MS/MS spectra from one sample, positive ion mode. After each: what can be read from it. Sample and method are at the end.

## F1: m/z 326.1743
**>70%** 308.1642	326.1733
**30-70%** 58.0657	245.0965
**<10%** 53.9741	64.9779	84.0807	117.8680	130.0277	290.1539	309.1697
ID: C20H24NO3+; most likely C20H23NO3 as [M+H]+. No structure assigned. Class: Dibenzocycloheptenes. tR 2.7 min.
Assigned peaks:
326.1733 C20H24NO3+ (precursor)
308.1642 C20H22NO2+ (loss of H2O)
290.1539 C20H20NO+ (loss of 2 H2O)
245.0965 C18H13O+ (loss of C2H11NO2)
84.0807 C5H10N+
58.0657 C3H8N+

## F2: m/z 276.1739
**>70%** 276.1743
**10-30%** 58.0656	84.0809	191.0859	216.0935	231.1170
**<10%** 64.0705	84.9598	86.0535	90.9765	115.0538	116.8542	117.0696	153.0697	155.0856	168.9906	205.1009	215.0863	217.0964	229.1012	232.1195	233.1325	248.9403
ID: C20H22N+; most likely C20H21N as [M+H]+. No structure assigned. Class: Dibenzocycloheptenes. tR 3.6 min.
Assigned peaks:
276.1743 C20H22N+ (precursor)
233.1325 C18H17+ (loss of C2H5N)
231.1170 C18H15+ (loss of C2H7N)
216.0935 C17H12+•
205.1009 C16H13+ (loss of C4H9N)
191.0859 C15H11+ (loss of C5H11N)
155.0856 C12H11+
153.0697 C12H9+
117.0696 C9H9+
115.0538 C9H7+
84.0809 C5H10N+
58.0656 C3H8N+
Possible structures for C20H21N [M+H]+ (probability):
cyclobenzaprine, CN(C)CCC=C1c2ccccc2C=Cc2ccccc21, p=0.46
CN(C)CCC=C1C=c2ccccc2=Cc2ccccc21, p=0.06
something else, p=0.48

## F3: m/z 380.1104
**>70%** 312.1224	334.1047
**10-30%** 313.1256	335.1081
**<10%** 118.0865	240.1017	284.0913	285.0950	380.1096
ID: Composition C19H19NNaO6+; not identified further. This ion alone may not settle the call. tR 3.7 min.
Assigned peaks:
380.1096 C19H19NNaO6+ (precursor)
334.1047 C18H17NNaO4+ (loss of CH2O2)

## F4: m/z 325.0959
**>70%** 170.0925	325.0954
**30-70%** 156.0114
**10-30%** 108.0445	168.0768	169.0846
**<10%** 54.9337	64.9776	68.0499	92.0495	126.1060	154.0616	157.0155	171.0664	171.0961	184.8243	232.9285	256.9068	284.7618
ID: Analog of Sulfametomidine (COc1cc(NS(=O)(=O)c2ccc(N)cc2)nc(C)n1); mass difference +30.0106, +CH2O. 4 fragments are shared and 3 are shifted. Ion C13H17N4O4S+, neutral C13H16N4O4S. The formula is firmer than the structure. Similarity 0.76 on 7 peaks. tR 4.0 min.
Assigned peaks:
325.0954 C13H17N4O4S+ (precursor)
170.0925 C7H12N3O2+
169.0846 C7H11N3O2+•
168.0768 C7H10N3O2+
156.0114 C6H6NO2S+
108.0445 C6H6NO+
92.0495 C6H6N+
68.0499 C4H6N+

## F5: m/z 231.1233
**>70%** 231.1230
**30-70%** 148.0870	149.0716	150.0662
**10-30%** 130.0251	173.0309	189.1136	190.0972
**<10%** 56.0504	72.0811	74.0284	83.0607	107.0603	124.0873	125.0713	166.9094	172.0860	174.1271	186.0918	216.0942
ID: Composition C12H15N4O+; not identified further. tR 5.1 min.
Assigned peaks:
231.1230 C12H15N4O+ (precursor)
190.0972 C10H12N3O+ (loss of C2H3N)
189.1136 C10H13N4+ (loss of C2H2O)
172.0860 C10H10N3+ (loss of C2H5NO)
150.0662 C7H8N3O+ (loss of C5H7N)
149.0716 C8H9N2O+ (loss of C4H6N2)
148.0870 C8H10N3+ (loss of C4H5NO)
125.0713 C6H9N2O+
124.0873 C6H10N3+
107.0603 C6H7N2+
83.0607 C4H7N2+
72.0811 C4H10N+
56.0504 C3H6N+

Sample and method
Source: Mus musculus
Mass spectrometer: Q Exactive
Preparation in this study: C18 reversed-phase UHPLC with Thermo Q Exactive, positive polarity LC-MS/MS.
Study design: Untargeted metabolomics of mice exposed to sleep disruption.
Sample: strain: C57BL/6N; run type: standard; material: standard mix; method: C18 reversed-phase UHPLC, positive mode, Q Exactive
Project: ONR MouseStudy
Keywords: Sleep disruption
